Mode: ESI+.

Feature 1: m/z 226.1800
226.181 <100%> "C13H24NO2+ precursor"
208.169 <14%>
198.186 <11%> "C12H24NO+"
181.159 <10%> "C12H21O+"
180.175 <79%> "C12H22N+"
173.133 <10%> "C13H17+"
163.148 <31%> "C12H19+"
162.007 <40%>
143.997 <22%>
131.086 <8%> "C10H11+"
124.113 <8%> "C8H14N+"
121.101 <18%> "C9H13+"
111.081 <11%> "C7H11O+"
107.086 <23%> "C8H11+"
97.102 <18%> "C7H13+"
97.065 <9%> "C6H9O+"
95.086 <24%> "C7H11+"
93.070 <14%> "C7H9+"
91.055 <62%> "C7H7+"
84.960 <31%>
83.086 <22%> "C6H11+"
81.071 <25%> "C6H9+"
ID: Composition C13H24NO2+; not identified further. Eluted at 9.0 min.

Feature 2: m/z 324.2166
324.217 <7%> "C18H30NO4+ precursor"
307.190 <6%>
307.154 <6%>
289.179 <20%>
289.144 <4%>
271.170 <3%>
262.188 <4%>
261.149 <3%>
233.118 <4%>
231.138 <5%> "C15H19O2+"
203.143 <4%>
175.075 <3%>
173.096 <3%>
155.107 <3%>
151.075 <100%> "C9H11O2+"
137.096 <6%> "C9H13O+"
127.112 <4%>
111.081 <3%>
109.101 <87%> "C8H13+"
109.065 <50%> "C7H9O+"
101.060 <5%> "C5H9O2+"
95.049 <5%> "C6H7O+"
ID: C18H30NO4+; most likely C18H26O4 as [M+NH4]+. No structure assigned. Eluted at 7.8 min.

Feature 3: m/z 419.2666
278.247 <33%>
260.237 <100%> "C18H30N+"
243.211 <19%> "C18H27+"
159.117 <10%> "C12H15+"
145.101 <20%> "C11H13+"
142.026 <18%> "C2H9NO4P+"
133.101 <16%> "C10H13+"
131.118 <15%> "C6H15N2O+"
131.086 <19%> "C10H11+"
123.117 <20%> "C9H15+"
121.102 <11%> "C9H13+"
119.086 <22%> "C9H11+"
117.070 <15%> "C9H9+"
114.091 <16%> "C6H12NO+"
109.101 <27%> "C8H13+"
105.070 <18%> "C8H9+"
95.086 <40%> "C7H11+"
93.070 <11%> "C7H9+"
91.055 <10%> "C7H7+"
83.086 <11%> "C6H11+"
81.070 <42%> "C6H9+"
79.055 <13%> "C6H7+"
ID: C20H40N2O5P+; most likely C20H39N2O5P as [M+H]+. No structure assigned. Class: Organic phosphoric acids and derivatives. Eluted at 8.4 min.
Structure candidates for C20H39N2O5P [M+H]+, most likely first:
  0.18 CCCCCCCC=CC=CCCC=CC(O)C(N)COP(=O)(O)OCCN (in silico)
  0.82 something else

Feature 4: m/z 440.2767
440.280 <19%> "C20H43NO7P+ precursor"
422.266 <8%> "C20H41NO6P+"
405.321 <3%>
399.177 <4%>
257.212 <3%>
239.148 <3%>
184.073 <100%> "C5H15NO4P+"
159.117 <4%>
157.101 <3%>
133.086 <5%> "C6H13O3+"
131.086 <3%>
125.000 <8%> "C2H6O4P+"
109.102 <3%>
104.107 <86%> "C5H14NO+"
101.060 <4%> "C5H9O2+"
97.102 <4%>
95.086 <5%> "C7H11+"
93.070 <3%>
89.060 <8%> "C4H9O2+"
86.097 <18%> "C5H12N+"
83.086 <3%>
81.070 <4%>
ID: Fragments are those of a lysophosphatidylcholine. Mass fits LPC 12:0, C20H42NO7P, as [M+H]+. Eluted at 8.8 min.

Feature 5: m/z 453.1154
453.116 <95%> "C22H22NaO9+ precursor"
412.180 <3%>
305.135 <5%>
305.099 <86%> "C14H18NaO6+"
287.088 <4%>
265.107 <35%>
247.057 <38%>
207.065 <50%> "C11H11O4+"
189.054 <5%>
161.060 <5%> "C10H9O2+"
159.117 <3%>
149.023 <100%> "C8H5O3+"
147.080 <3%>
145.101 <3%>
119.086 <4%>
109.102 <4%>
109.065 <3%>
107.086 <3%>
105.071 <3%>
99.043 <4%> "C3H8NaO2+"
95.086 <4%>
85.066 <3%>
ID: C22H22NaO9+; most likely C22H22O9 as [M+Na]+. No structure assigned. Eluted at 7.7 min.

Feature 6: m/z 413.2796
413.281 <51%> "C25H37N2O3+ precursor"
372.186 <2%>
357.217 <100%> "C21H29N2O3+"
301.154 <24%> "C17H21N2O3+"
279.131 <6%>
278.126 <3%>
219.174 <48%> "C15H23O+"
207.112 <2%>
203.141 <2%>
195.113 <80%> "C10H15N2O2+"
178.086 <44%> "C10H12NO2+"
177.103 <4%> "C10H13N2O+"
163.112 <25%> "C11H15O+"
153.101 <2%>
152.068 <11%>
149.021 <4%>
147.079 <2%>
139.048 <8%>
134.058 <2%>
111.053 <5%>
107.047 <4%>
85.075 <3%>
ID: C25H37N2O3+; most likely C25H36N2O3 as [M+H]+. No structure assigned. Eluted at 7.9 min.

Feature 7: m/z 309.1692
309.171 <18%> "C17H25O5+ precursor"
291.159 <99%> "C17H23O4+"
273.148 <1%> "C17H21O3+"
263.164 <100%> "C16H23O3+"
245.154 <2%> "C16H21O2+"
207.102 <16%>
189.090 <2%>
179.105 <1%>
165.091 <2%> "C10H13O2+"
133.100 <1%>
109.100 <1%>
95.084 <1%>
ID: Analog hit: a known compound | CC(C(=O)O)=C1CCC2(C)CCC(O)C(C)C2C1=O | [M+H]+ | delta +42.0106 | +C2H2O. That gives C17H24O5 ([M+H]+). Treat the relationship as a lead only. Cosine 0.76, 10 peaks. Eluted at 9.2 min.

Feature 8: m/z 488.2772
488.282 <9%> "C24H43NO7P+ precursor"
470.268 <4%>
246.113 <1%>
184.073 <100%> "C5H15NO4P+"
149.096 <1%>
133.101 <1%>
125.000 <8%> "C2H6O4P+"
105.070 <1%>
104.107 <54%> "C5H14NO+"
93.070 <1%>
91.054 <1%>
86.097 <18%> "C5H12N+"
81.071 <1%>
79.055 <2%>
ID: lysophosphatidylcholine; LPC 16:4; C24H42NO7P; [M+H]+. Eluted at 8.7 min.

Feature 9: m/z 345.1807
327.196 <2%>
327.158 <3%>
299.164 <1%>
234.112 <48%> "C13H16NO3+"
209.081 <2%>
197.115 <2%>
173.096 <8%> "C12H13O+"
161.096 <3%>
151.111 <3%>
147.080 <2%>
145.101 <2%>
135.080 <100%> "C9H11O+"
133.101 <2%>
119.085 <1%>
109.065 <2%>
107.086 <2%>
107.050 <6%> "C7H7O+"
100.040 <1%>
95.086 <2%>
95.050 <2%>
93.071 <1%>
81.070 <2%>
ID: Composition C19H25N2O4+; not identified further. Eluted at 8.2 min.

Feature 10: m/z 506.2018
265.107 <97%> "C14H17O5+"
207.065 <69%> "C11H11O4+"
189.055 <4%>
184.073 <1%>
175.112 <1%>
171.138 <5%> "C10H19O2+"
161.059 <3%>
149.096 <1%>
149.023 <100%> "C8H5O3+"
145.102 <1%>
119.086 <1%>
107.086 <2%>
95.086 <1%>
ID: C25H32NO10+; most likely C25H28O10 as [M+NH4]+. No structure assigned. Class: Carboxylic acids and derivatives. Eluted at 8.2 min.
Structure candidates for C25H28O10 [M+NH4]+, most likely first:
  0.06 CC(O)COC(=O)c1ccc(C(=O)OCC(C)OC(=O)c2ccc(C(=O)OCC(C)O)cc2)cc1
  0.04 CC(O)COC(=O)c1ccccc1C(=O)OCC(C)OC(=O)c1ccccc1C(=O)OCC(C)O (in silico)
  0.90 something else

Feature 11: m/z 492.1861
475.233 <1%>
457.215 <2%>
457.145 <1%>
451.163 <1%>
411.214 <1%>
393.203 <1%>
265.107 <26%> "C14H17O5+"
251.091 <74%> "C13H15O5+"
207.065 <40%> "C11H11O4+"
193.050 <46%> "C10H9O4+"
189.054 <3%>
161.059 <3%>
159.117 <1%>
149.023 <100%> "C8H5O3+"
135.080 <1%>
119.086 <1%>
109.101 <2%>
109.065 <1%>
107.085 <1%>
97.065 <1%>
95.086 <2%>
81.070 <1%>
ID: C24H30NO10+; most likely C24H26O10 as [M+NH4]+. No structure assigned. Eluted at 7.8 min.

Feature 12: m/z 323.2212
323.221 <53%> "C19H31O4+ precursor"
231.174 <78%> "C16H23O+"
213.164 <79%> "C16H21+"
203.180 <17%> "C15H23+"
189.164 <16%> "C14H21+"
171.117 <35%> "C13H15+"
159.117 <13%> "C12H15+"
157.101 <21%> "C12H13+"
147.117 <78%> "C11H15+"
145.101 <33%> "C11H13+"
135.117 <44%> "C10H15+"
133.101 <100%> "C10H13+"
131.086 <32%> "C10H11+"
121.101 <62%> "C9H13+"
119.086 <43%> "C9H11+"
107.086 <34%> "C8H11+"
105.070 <41%> "C8H9+"
95.086 <28%> "C7H11+"
93.070 <40%> "C7H9+"
91.055 <46%> "C7H7+"
81.070 <36%> "C6H9+"
79.055 <29%> "C6H7+"
ID: Composition C19H31O4+; not identified further. Eluted at 9.1 min.

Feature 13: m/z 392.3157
392.316 <100%> "C24H42NO3+ precursor"
375.180 <12%>
357.170 <11%>
329.174 <7%>
203.179 <13%> "C15H23+"
172.133 <45%> "C9H18NO2+"
161.133 <10%> "C12H17+"
149.023 <12%> "C8H5O3+"
147.117 <27%> "C11H15+"
133.101 <14%> "C10H13+"
123.117 <7%> "C9H15+"
121.101 <7%> "C9H13+"
119.086 <15%> "C9H11+"
109.101 <17%> "C8H13+"
107.086 <16%> "C8H11+"
105.070 <18%> "C8H9+"
104.071 <47%> "C4H10NO2+"
95.086 <18%> "C7H11+"
93.071 <9%> "C7H9+"
91.055 <8%> "C7H7+"
87.045 <14%> "C4H7O2+"
81.070 <14%> "C6H9+"
ID: Composition C24H42NO3+; not identified further. Eluted at 7.6 min.

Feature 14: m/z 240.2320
240.232 <100%> "C15H30NO+ precursor"
222.194 <1%>
208.076 <1%>
199.096 <1%>
183.175 <4%> "C12H23O+"
181.122 <1%>
130.159 <26%> "C8H20N+"
128.143 <3%> "C8H18N+"
123.117 <1%>
121.101 <1%>
111.044 <20%>
109.101 <4%> "C8H13+"
107.086 <1%>
97.101 <1%>
95.086 <5%> "C7H11+"
85.102 <1%> "C6H13+"
83.086 <1%> "C6H11+"
81.070 <2%> "C6H9+"
ID: Composition C15H30NO+; not identified further. Eluted at 8.6 min.

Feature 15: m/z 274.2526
274.252 <100%> "C19H32N+ precursor"
164.143 <47%> "C11H18N+"
162.128 <8%> "C11H16N+"
161.132 <9%> "C12H17+"
159.117 <12%> "C12H15+"
147.117 <14%> "C11H15+"
145.101 <14%> "C11H13+"
138.128 <19%> "C9H16N+"
135.117 <11%> "C10H15+"
133.101 <14%> "C10H13+"
131.086 <9%> "C10H11+"
121.101 <12%> "C9H13+"
119.086 <30%> "C9H11+"
109.101 <18%> "C8H13+"
107.086 <20%> "C8H11+"
105.070 <28%> "C8H9+"
98.097 <9%> "C6H12N+"
95.086 <30%> "C7H11+"
93.070 <14%> "C7H9+"
84.081 <12%> "C5H10N+"
81.070 <31%> "C6H9+"
79.055 <8%> "C6H7+"
ID: C19H32N+; most likely C19H31N as [M+H]+. No structure assigned. Eluted at 9.4 min.

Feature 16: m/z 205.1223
205.122 <100%> "C13H17O2+ precursor"
187.112 <4%> "C13H15O+"
177.128 <1%> "C12H17O+"
175.112 <3%> "C12H15O+"
163.112 <12%> "C11H15O+"
161.096 <2%> "C11H13O+"
159.117 <5%> "C12H15+"
149.060 <5%> "C9H9O2+"
149.023 <2%>
147.081 <3%> "C10H11O+"
145.101 <9%> "C11H13+"
135.080 <2%> "C9H11O+"
131.086 <4%> "C10H11+"
121.101 <8%> "C9H13+"
119.086 <7%> "C9H11+"
117.070 <2%> "C9H9+"
109.065 <2%> "C7H9O+"
107.086 <5%> "C8H11+"
105.070 <3%> "C8H9+"
93.070 <3%> "C7H9+"
91.055 <2%> "C7H7+"
85.029 <21%> "C4H5O2+"
ID: Composition C13H17O2+; not identified further. Eluted at 7.8 min.

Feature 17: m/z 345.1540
327.197 <4%>
327.160 <11%>
299.166 <4%>
281.154 <4%>
217.107 <28%>
199.097 <4%>
175.076 <4%>
173.081 <58%> "C8H13O4+"
155.070 <100%> "C8H11O3+"
149.024 <4%> "C8H5O3+"
135.081 <4%> "C9H11O+"
129.055 <7%> "C6H9O3+"
127.076 <6%> "C7H11O2+"
119.086 <3%>
113.060 <4%> "C6H9O2+"
111.044 <21%> "C6H7O2+"
105.070 <4%>
101.060 <6%> "C5H9O2+"
95.050 <3%>
83.086 <4%>
83.050 <12%> "C5H7O+"
81.071 <4%> "C6H9+"
ID: Composition C16H25O8+; not identified further. Eluted at 7.4 min.

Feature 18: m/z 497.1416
497.141 <100%> "C24H26NaO10+ precursor"
439.101 <3%>
349.125 <1%>
291.084 <6%>
287.089 <3%>
273.073 <2%>
265.107 <16%> "C14H17O5+"
251.091 <39%> "C13H15O5+"
247.058 <2%>
233.041 <1%>
207.065 <22%> "C11H11O4+"
193.050 <50%> "C10H9O4+"
189.055 <4%> "C11H9O3+"
183.158 <1%>
182.154 <1%>
161.060 <4%> "C10H9O2+"
149.023 <89%> "C8H5O3+"
143.049 <1%>
121.029 <1%>
119.086 <1%>
107.086 <1%>
ID: C24H26NaO10+; most likely C24H26O10 as [M+Na]+. No structure assigned. Eluted at 7.8 min.

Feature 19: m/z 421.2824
386.245 <3%>
360.231 <5%> "C18H35NO4P+"
280.264 <9%> "C18H34NO+"
262.253 <100%> "C18H32N+"
260.237 <3%>
245.226 <5%> "C18H29+"
142.026 <10%> "C2H9NO4P+"
133.101 <7%> "C10H13+"
121.101 <3%>
119.086 <8%> "C9H11+"
107.086 <3%>
105.070 <6%> "C8H9+"
96.081 <5%> "C6H10N+"
95.086 <5%> "C7H11+"
95.050 <3%>
94.066 <42%> "C6H8N+"
93.070 <7%> "C7H9+"
91.055 <7%> "C7H7+"
82.066 <4%>
81.070 <5%> "C6H9+"
80.050 <8%> "C5H6N+"
79.055 <4%>
ID: C20H42N2O5P+; most likely C20H41N2O5P as [M+H]+. No structure assigned. Class: Organic phosphoric acids and derivatives. Eluted at 8.6 min.
Structure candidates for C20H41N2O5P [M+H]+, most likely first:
  0.16 CCCCCCCCCC=CCCC=CC(O)C(N)COP(=O)(O)OCCN (in silico)
  0.84 something else

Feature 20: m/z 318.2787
318.279 <100%> "C21H36NO+ precursor"
301.145 <2%>
300.199 <2%>
300.166 <1%>
277.142 <2%>
258.157 <1%>
255.136 <1%>
245.093 <1%>
241.122 <2%>
237.185 <1%>
237.149 <1%>
226.216 <29%> "C14H28NO+"
199.170 <1%>
189.031 <1%>
159.118 <1%>
137.096 <1%>
119.086 <1%>
109.101 <1%>
95.086 <1%>
93.070 <1%>
91.055 <42%> "C7H7+"
81.070 <1%>
ID: C21H36NO+; most likely C21H36NO as [M]+. No structure assigned. Eluted at 8.2 min.
Structure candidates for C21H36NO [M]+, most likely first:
  0.18 CC(=O)CCCCCCCCCC[N+](C)(C)Cc1ccccc1 (in silico)
  0.82 something else

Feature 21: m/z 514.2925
514.293 <11%> "C26H45NO7P+ precursor"
496.282 <7%> "C26H43NO6P+"
184.073 <100%> "C5H15NO4P+"
171.138 <24%> "C10H19O2+"
133.086 <1%>
125.000 <11%> "C2H6O4P+"
104.107 <78%> "C5H14NO+"
89.060 <2%>
86.097 <24%> "C5H12N+"
ID: Level 3: LPC 18:5 | C26H44NO7P | [M+H]+. Eluted at 9.3 min.

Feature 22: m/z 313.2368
295.226 <95%>
277.216 <63%> "C18H29O2+"
233.190 <51%> "C16H25O+"
183.139 <22%> "C11H19O2+"
177.128 <28%>
167.107 <23%> "C10H15O2+"
165.128 <44%> "C11H17O+"
155.107 <22%> "C9H15O2+"
147.117 <24%> "C11H15+"
141.128 <22%> "C9H17O+"
139.112 <31%> "C9H15O+"
133.101 <23%> "C10H13+"
121.101 <47%> "C9H13+"
119.086 <22%> "C9H11+"
113.096 <100%> "C7H13O+"
109.101 <27%> "C8H13+"
107.086 <30%> "C8H11+"
95.086 <51%> "C7H11+"
93.070 <26%> "C7H9+"
85.102 <93%> "C6H13+"
81.070 <42%> "C6H9+"
79.055 <22%> "C6H7+"
ID: Composition C18H33O4+; not identified further. Eluted at 8.2 min.

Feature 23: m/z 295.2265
295.227 <66%> "C18H31O3+ precursor"
277.216 <58%> "C18H29O2+"
277.180 <69%>
249.185 <28%> "C16H25O2+"
231.175 <29%> "C16H23O+"
221.117 <39%>
193.123 <29%> "C12H17O2+"
175.112 <32%>
161.097 <31%> "C11H13O+"
151.112 <28%> "C10H15O+"
149.023 <30%>
147.117 <27%> "C11H15+"
137.060 <100%> "C8H9O2+"
135.117 <26%> "C10H15+"
133.101 <34%> "C10H13+"
121.101 <35%> "C9H13+"
119.086 <35%> "C9H11+"
109.102 <32%> "C8H13+"
107.086 <30%> "C8H11+"
95.086 <35%> "C7H11+"
93.070 <32%> "C7H9+"
81.070 <55%> "C6H9+"
ID: Composition C18H31O3+; not identified further. Eluted at 9.0 min.

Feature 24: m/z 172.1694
172.170 <100%> "C10H22NO+ precursor"
154.086 <1%>
148.977 <1%>
130.159 <19%> "C8H20N+"
126.091 <1%>
116.107 <22%> "C6H14NO+"
109.102 <1%>
100.112 <1%>
ID: C10H22NO+; most likely C10H21NO as [M+H]+. No structure assigned. Class: Carboxylic acids and derivatives. Eluted at 8.3 min.
Structure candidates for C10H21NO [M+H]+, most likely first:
  0.17 N,N-Dibutylacetamide, CCCCN(CCCC)C(C)=O
  0.83 something else

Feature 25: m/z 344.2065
309.205 <2%>
303.157 <3%>
285.205 <5%>
281.175 <11%> "C16H25O4+"
253.107 <6%>
241.236 <6%>
201.112 <100%> "C10H17O4+"
183.137 <7%>
183.101 <22%> "C10H15O3+"
157.086 <6%> "C8H13O3+"
155.107 <6%> "C9H15O2+"
153.091 <3%>
139.075 <19%> "C8H11O2+"
127.075 <4%>
111.081 <15%> "C7H11O+"
109.101 <2%>
99.044 <39%> "C5H7O2+"
95.086 <4%> "C7H11+"
93.070 <3%>
89.060 <4%>
85.029 <47%> "C4H5O2+"
83.086 <3%>
ID: acylcarnitine; CAR 10:2;O2; C17H29NO6; [M+H]+. Eluted at 9.3 min.

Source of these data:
Source given for the study: environmental samples
Mass spectrometer: Q Exactive
Preparation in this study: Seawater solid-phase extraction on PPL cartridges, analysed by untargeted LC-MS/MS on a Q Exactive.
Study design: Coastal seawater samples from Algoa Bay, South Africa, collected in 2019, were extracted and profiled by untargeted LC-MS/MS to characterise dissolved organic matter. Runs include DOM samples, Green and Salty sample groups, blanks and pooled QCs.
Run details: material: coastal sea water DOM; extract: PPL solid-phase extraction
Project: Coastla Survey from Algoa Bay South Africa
